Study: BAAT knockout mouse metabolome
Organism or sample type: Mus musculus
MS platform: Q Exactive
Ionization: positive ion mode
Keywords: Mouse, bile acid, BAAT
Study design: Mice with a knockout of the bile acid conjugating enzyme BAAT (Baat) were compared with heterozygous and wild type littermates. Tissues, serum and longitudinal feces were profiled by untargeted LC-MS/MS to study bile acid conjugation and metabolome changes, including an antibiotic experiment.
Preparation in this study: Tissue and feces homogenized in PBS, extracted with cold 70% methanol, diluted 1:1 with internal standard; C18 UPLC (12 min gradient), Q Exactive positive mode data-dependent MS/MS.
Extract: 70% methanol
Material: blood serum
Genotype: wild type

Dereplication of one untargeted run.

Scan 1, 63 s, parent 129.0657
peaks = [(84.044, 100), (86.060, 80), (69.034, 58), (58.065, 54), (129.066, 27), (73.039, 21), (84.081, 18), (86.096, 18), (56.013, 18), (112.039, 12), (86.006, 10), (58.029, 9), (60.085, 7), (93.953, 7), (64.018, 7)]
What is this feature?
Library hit: 5,6-dihydro thymine; C5H8N2O2; [M+H]+; CC1CNC(=O)NC1=O. Regioisomers cannot be ruled out by MS2.
Peak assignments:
- 56.013: C2H2NO+ (loss of C3H7NO)
- 58.065: C3H8N+ (loss of C2HNO2)
- 69.034: C4H5O+ (loss of CH4N2O)
- 73.039: C2H5N2O+ (loss of C3H4O)
- 84.044: C4H6NO+ (loss of CH3NO)
- 86.060: C4H8NO+ (loss of HNCO)
- 112.039: C5H6NO2+ (loss of NH3)
- 129.066: precursor

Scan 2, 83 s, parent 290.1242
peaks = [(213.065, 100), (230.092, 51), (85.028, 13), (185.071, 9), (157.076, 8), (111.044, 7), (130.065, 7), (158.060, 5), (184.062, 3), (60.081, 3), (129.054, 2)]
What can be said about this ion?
Ion C13H16N5O3+; neutral C13H15N5O3, RDBE 9; structure open.
Peak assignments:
- 85.028: C4H5O2+
- 111.044: C6H7O2+ (loss of C7H9N5O)
- 130.065: C9H8N+ (loss of C4H8N4O3)
- 157.076: C10H9N2+ (loss of C3H7N3O3)
- 158.060: C10H8NO+ (loss of C3H8N4O2)
- 185.071: C11H9N2O+ (loss of C2H7N3O2)
- 213.065: C12H9N2O2+ (loss of CH7N3O)
- 230.092: C12H12N3O2+ (loss of CH4N2O)

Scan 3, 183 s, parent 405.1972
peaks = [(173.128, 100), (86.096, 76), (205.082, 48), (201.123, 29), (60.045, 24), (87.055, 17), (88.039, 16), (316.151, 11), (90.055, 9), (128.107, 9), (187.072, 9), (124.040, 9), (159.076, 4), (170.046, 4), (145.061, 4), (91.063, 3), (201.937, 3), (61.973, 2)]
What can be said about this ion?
Likely formula C16H28N4O8 ([M+H]+, ion C16H29N4O8+). Likely class: Polypeptides.
Possible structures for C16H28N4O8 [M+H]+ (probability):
- CC(C)CC(NC(=O)C(N)CO)C(=O)NC(CC(=O)O)C(=O)NC(C)C(=O)O (in silico): 17%
- something else: 83%
Peak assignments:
- 60.045: C2H6NO+
- 86.096: C5H12N+
- 87.055: C3H7N2O+
- 88.039: C3H6NO2+
- 90.055: C3H8NO2+
- 124.040: C6H6NO2+
- 128.107: C7H14NO+
- 159.076: C6H11N2O3+
- 173.128: C8H17N2O2+
- 187.072: C7H11N2O4+
- 201.123: C9H17N2O3+
- 205.082: C7H13N2O5+

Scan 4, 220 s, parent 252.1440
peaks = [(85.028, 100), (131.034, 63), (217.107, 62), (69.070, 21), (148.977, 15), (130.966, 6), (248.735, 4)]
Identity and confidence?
Likely formula C10H18O6 ([M+NH4]+, ion C10H22NO6+).
Peak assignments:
- 69.070: C5H9+ (loss of C5H13NO6)
- 85.028: C4H5O2+ (loss of C6H17NO4)
- 131.034: C5H7O4+ (loss of C5H15NO2)
- 217.107: C10H17O5+ (loss of H2O + NH3)

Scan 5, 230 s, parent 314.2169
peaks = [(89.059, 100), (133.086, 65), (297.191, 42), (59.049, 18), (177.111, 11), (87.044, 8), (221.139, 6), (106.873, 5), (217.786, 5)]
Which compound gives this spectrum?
Likely formula C13H28O7 ([M+NH4]+, ion C13H32NO7+).
Possible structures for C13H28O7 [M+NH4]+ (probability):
- hexaethylene glycol monomethyl ether, COCCOCCOCCOCCOCCOCCO: 30%
- OCCCOCCOCCOCCOCCOCCO: 25%
- CC(O)COCCOCCOCCOCCOCCO: 7%
- something else: 38%
Peak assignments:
- 59.049: C3H7O+
- 87.044: C4H7O2+
- 89.059: C4H9O2+
- 133.086: C6H13O3+ (loss of C7H19NO4)
- 221.139: C10H21O5+ (loss of C3H11NO2)
- 297.191: C13H29O7+ (loss of NH3)

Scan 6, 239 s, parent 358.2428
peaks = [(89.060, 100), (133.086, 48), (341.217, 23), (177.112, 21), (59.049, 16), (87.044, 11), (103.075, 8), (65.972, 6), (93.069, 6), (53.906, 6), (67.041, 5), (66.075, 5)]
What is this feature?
Likely formula C15H32O8 ([M+NH4]+, ion C15H36NO8+).
Possible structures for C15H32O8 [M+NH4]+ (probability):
- COCCOCCOCCOCCOCCOCCOCCO: 30%
- OCCCOCCOCCOCCOCCOCCOCCO: 19%
- CC(O)COCCOCCOCCOCCOCCOCCO: 17%
- CC(CO)OCCOCCOCCOCCOCCOCCO (in silico): 3%
- something else: 31%
Peak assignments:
- 59.049: C3H7O+
- 87.044: C4H7O2+
- 89.060: C4H9O2+
- 93.069: C7H9+
- 103.075: C5H11O2+
- 133.086: C6H13O3+
- 177.112: C8H17O4+ (loss of C7H19NO4)
- 341.217: C15H33O8+ (loss of NH3)

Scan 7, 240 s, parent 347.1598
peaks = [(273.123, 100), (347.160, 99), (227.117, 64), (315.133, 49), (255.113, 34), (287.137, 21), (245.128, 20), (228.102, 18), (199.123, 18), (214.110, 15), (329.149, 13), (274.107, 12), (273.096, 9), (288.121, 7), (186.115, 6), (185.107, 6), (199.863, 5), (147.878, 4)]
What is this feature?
Likely formula C18H22N2O5 ([M+H]+, ion C18H23N2O5+).
Peak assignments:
- 185.107: C12H13N2+ (loss of C6H10O5)
- 199.123: C13H15N2+ (loss of C5H8O5)
- 214.110: C13H14N2O+•
- 227.117: C14H15N2O+ (loss of C4H8O4)
- 228.102: C14H14NO2+ (loss of C4H9NO3)
- 245.128: C14H17N2O2+ (loss of C4H6O3)
- 255.113: C15H15N2O2+ (loss of C3H8O3)
- 273.123: C15H17N2O3+ (loss of C3H6O2)
- 274.107: C15H16NO4+ (loss of C3H7NO)
- 315.133: C17H19N2O4+ (loss of CH4O)
- 329.149: C18H21N2O4+ (loss of H2O)
- 347.160: precursor

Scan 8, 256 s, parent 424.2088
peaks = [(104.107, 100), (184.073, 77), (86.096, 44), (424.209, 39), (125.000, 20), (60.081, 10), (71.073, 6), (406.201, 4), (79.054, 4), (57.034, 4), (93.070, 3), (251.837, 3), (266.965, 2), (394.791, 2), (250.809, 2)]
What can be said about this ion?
Likely formula C18H34NO8P ([M+H]+, ion C18H35NO8P+).
Peak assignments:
- 60.081: C3H10N+
- 79.054: C6H7+
- 86.096: C5H12N+
- 104.107: C5H14NO+
- 125.000: C2H6O4P+
- 184.073: C5H15NO4P+
- 424.209: precursor

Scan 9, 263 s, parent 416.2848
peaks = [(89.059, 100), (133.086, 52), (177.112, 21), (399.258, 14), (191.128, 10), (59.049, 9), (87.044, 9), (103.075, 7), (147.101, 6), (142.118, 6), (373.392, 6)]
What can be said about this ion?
Likely formula C18H38O9 ([M+NH4]+, ion C18H42NO9+).
Possible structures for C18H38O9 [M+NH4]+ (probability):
- CC(O)COC(C)COCCOCCOCCOCCOCCOCCO (in silico): 13%
- COCCOCCOCCOCCOCCOCCOCCOCCCO: 5%
- COCCOCCOCCOCCOCCOCCOCCOCCOC: 5%
- CC(CO)OCC(C)OCCOCCOCCOCCOCCOCCO (in silico): 3%
- something else: 74%
Peak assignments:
- 59.049: C3H7O+
- 87.044: C4H7O2+
- 89.059: C4H9O2+
- 103.075: C5H11O2+
- 133.086: C6H13O3+
- 147.101: C7H15O3+
- 177.112: C8H17O4+
- 191.128: C9H19O4+
- 399.258: C18H39O9+ (loss of NH3)

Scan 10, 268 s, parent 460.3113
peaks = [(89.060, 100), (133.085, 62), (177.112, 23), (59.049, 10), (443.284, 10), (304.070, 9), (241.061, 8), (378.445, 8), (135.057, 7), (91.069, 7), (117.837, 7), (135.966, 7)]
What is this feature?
Likely formula C20H42O10 ([M+NH4]+, ion C20H46NO10+). Likely class: Organooxygen compounds.
Possible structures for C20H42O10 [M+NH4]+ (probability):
- OCCOCCOCCOCCOCCCCOCCOCCOCCOCCO: 48%
- PEG-10EO, CCOCCOCCOCCOCCOCCOCCOCCOCCOCCO: 8%
- something else: 44%
Peak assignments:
- 59.049: C3H7O+
- 89.060: C4H9O2+
- 133.085: C6H13O3+
- 177.112: C8H17O4+
- 443.284: C20H43O10+ (loss of NH3)

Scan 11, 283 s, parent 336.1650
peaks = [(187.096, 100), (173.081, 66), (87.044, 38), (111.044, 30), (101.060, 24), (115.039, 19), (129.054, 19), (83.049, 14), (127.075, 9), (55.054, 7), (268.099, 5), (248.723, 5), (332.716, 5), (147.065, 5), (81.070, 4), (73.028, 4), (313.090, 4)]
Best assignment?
The ion is C14H26NO8+.
Peak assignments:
- 55.054: C4H7+
- 73.028: C3H5O2+
- 81.070: C6H9+
- 83.049: C5H7O+
- 87.044: C4H7O2+
- 101.060: C5H9O2+
- 111.044: C6H7O2+
- 115.039: C5H7O3+
- 127.075: C7H11O2+
- 129.054: C6H9O3+
- 147.065: C6H11O4+ (loss of C8H15NO4)
- 173.081: C8H13O4+ (loss of C6H13NO4)
- 187.096: C9H15O4+ (loss of C5H11NO4)

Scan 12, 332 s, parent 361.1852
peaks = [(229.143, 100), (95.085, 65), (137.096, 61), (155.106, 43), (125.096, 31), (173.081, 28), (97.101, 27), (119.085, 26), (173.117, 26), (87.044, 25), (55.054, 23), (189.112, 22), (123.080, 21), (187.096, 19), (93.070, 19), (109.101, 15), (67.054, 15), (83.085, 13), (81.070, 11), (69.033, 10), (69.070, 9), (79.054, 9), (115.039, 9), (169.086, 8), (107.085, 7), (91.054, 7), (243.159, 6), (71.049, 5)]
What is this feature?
Ion formula probably C17H29O8+.
Peak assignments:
- 55.054: C4H7+
- 67.054: C5H7+
- 69.033: C4H5O+
- 69.070: C5H9+
- 71.049: C4H7O+
- 79.054: C6H7+
- 81.070: C6H9+
- 83.085: C6H11+
- 87.044: C4H7O2+
- 91.054: C7H7+
- 93.070: C7H9+
- 95.085: C7H11+
- 97.101: C7H13+
- 107.085: C8H11+
- 109.101: C8H13+
- 115.039: C5H7O3+
- 119.085: C9H11+
- 123.080: C8H11O+
- 125.096: C8H13O+
- 137.096: C9H13O+
- 155.106: C9H15O2+
- 169.086: C9H13O3+ (loss of C8H16O5)
- 173.081: C8H13O4+ (loss of C9H16O4)
- 173.117: C9H17O3+ (loss of C8H12O5)
- 187.096: C9H15O4+ (loss of C8H14O4)
- 189.112: C9H17O4+ (loss of C8H12O4)
- 229.143: C12H21O4+ (loss of C5H8O4)
- 243.159: C13H23O4+ (loss of C4H6O4)

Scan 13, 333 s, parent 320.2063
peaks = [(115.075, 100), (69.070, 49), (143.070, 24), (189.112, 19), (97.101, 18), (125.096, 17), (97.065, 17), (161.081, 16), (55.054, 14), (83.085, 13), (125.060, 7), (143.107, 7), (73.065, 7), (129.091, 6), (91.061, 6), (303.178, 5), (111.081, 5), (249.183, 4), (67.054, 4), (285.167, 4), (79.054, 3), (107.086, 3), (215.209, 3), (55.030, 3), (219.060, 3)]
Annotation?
The ion is C15H30NO6+.
Peak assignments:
- 55.054: C4H7+
- 69.070: C5H9+
- 73.065: C4H9O+
- 83.085: C6H11+
- 97.065: C6H9O+
- 97.101: C7H13+
- 111.081: C7H11O+
- 115.075: C6H11O2+
- 125.060: C7H9O2+ (loss of C8H21NO4)
- 125.096: C8H13O+ (loss of C7H17NO5)
- 129.091: C7H13O2+ (loss of C8H17NO4)
- 143.070: C7H11O3+ (loss of C8H19NO3)
- 143.107: C8H15O2+ (loss of C7H15NO4)
- 161.081: C7H13O4+ (loss of C8H17NO2)
- 189.112: C9H17O4+ (loss of C6H13NO2)

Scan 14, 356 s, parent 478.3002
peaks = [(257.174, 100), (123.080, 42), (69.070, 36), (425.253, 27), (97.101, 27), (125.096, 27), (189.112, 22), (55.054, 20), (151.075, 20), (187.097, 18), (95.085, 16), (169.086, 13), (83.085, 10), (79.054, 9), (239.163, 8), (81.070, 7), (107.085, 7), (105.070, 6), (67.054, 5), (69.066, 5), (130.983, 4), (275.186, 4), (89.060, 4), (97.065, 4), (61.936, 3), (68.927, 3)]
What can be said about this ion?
Likely formula C23H40O9 ([M+NH4]+, ion C23H44NO9+).
Peak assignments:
- 55.054: C4H7+
- 67.054: C5H7+
- 69.070: C5H9+
- 79.054: C6H7+
- 81.070: C6H9+
- 83.085: C6H11+
- 89.060: C4H9O2+
- 95.085: C7H11+
- 97.101: C7H13+
- 105.070: C8H9+
- 107.085: C8H11+
- 123.080: C8H11O+
- 125.096: C8H13O+
- 151.075: C9H11O2+
- 169.086: C9H13O3+
- 187.097: C9H15O4+
- 189.112: C9H17O4+
- 239.163: C14H23O3+
- 257.174: C14H25O4+
- 425.253: C23H37O7+ (loss of 2 H2O + NH3)

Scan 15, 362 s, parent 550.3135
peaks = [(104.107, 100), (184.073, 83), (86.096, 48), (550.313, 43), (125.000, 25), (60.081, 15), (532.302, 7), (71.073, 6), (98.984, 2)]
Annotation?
The ion is C26H49NO9P+.
Peak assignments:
- 60.081: C3H10N+
- 86.096: C5H12N+
- 104.107: C5H14NO+
- 125.000: C2H6O4P+
- 184.073: C5H15NO4P+
- 532.302: C26H47NO8P+ (loss of H2O)
- 550.313: precursor

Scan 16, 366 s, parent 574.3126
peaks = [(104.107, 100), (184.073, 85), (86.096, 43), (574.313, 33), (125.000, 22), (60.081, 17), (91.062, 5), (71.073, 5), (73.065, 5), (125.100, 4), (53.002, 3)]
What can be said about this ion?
The ion is C28H49NO9P+.
Peak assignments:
- 60.081: C3H10N+
- 73.065: C4H9O+
- 86.096: C5H12N+
- 104.107: C5H14NO+
- 125.000: C2H6O4P+
- 184.073: C5H15NO4P+
- 574.313: precursor

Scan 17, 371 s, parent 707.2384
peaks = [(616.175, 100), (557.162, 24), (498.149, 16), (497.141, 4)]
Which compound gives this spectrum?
Unassigned.

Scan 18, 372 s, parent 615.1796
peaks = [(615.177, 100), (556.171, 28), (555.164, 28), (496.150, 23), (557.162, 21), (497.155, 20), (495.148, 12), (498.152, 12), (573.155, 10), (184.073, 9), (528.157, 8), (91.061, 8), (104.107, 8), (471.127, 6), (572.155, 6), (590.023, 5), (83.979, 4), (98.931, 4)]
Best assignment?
No confident match or formula.

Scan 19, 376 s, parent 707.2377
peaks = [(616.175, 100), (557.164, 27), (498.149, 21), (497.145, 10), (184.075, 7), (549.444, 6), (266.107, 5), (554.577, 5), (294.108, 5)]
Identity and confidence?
Unassigned.

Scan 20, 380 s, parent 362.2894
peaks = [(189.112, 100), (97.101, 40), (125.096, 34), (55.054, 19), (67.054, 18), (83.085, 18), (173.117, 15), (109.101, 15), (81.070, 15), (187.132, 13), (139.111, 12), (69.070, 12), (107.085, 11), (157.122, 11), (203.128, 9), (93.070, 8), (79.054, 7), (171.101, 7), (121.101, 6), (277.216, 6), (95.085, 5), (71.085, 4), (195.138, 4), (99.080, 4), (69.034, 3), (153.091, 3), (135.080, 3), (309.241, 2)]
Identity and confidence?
Likely formula C19H36O5 ([M+NH4]+, ion C19H40NO5+).
Possible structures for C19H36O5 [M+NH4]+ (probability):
- 9-(10-hydroxydecoxy)-9-oxononanoic acid, O=C(O)CCCCCCCC(=O)OCCCCCCCCCCO: 44%
- 10-(9-hydroxynonoxy)-10-oxodecanoic acid, O=C(O)CCCCCCCCC(=O)OCCCCCCCCCO: 9%
- O=C(O)CCCCCCCCCOC(=O)CCCCCCCCO (in silico): 3%
- something else: 44%
Peak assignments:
- 55.054: C4H7+
- 67.054: C5H7+
- 69.070: C5H9+
- 71.085: C5H11+
- 79.054: C6H7+
- 81.070: C6H9+
- 83.085: C6H11+
- 93.070: C7H9+
- 95.085: C7H11+
- 97.101: C7H13+
- 107.085: C8H11+
- 109.101: C8H13+
- 121.101: C9H13+
- 125.096: C8H13O+
- 139.111: C9H15O+
- 157.122: C9H17O2+
- 171.101: C9H15O3+ (loss of C10H25NO2)
- 173.117: C9H17O3+ (loss of C10H23NO2)
- 187.132: C10H19O3+ (loss of C9H21NO2)
- 189.112: C9H17O4+ (loss of C10H23NO)
- 195.138: C12H19O2+ (loss of C7H21NO3)
- 203.128: C10H19O4+ (loss of C9H21NO)
- 277.216: C18H29O2+ (loss of CH11NO3)

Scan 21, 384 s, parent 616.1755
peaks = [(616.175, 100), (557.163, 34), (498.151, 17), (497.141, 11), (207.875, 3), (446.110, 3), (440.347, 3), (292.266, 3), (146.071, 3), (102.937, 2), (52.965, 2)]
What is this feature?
No confident match or formula.

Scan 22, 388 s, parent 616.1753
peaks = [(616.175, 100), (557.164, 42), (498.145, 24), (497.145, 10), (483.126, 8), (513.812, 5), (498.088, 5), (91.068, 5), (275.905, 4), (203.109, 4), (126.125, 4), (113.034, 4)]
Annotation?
Unassigned.
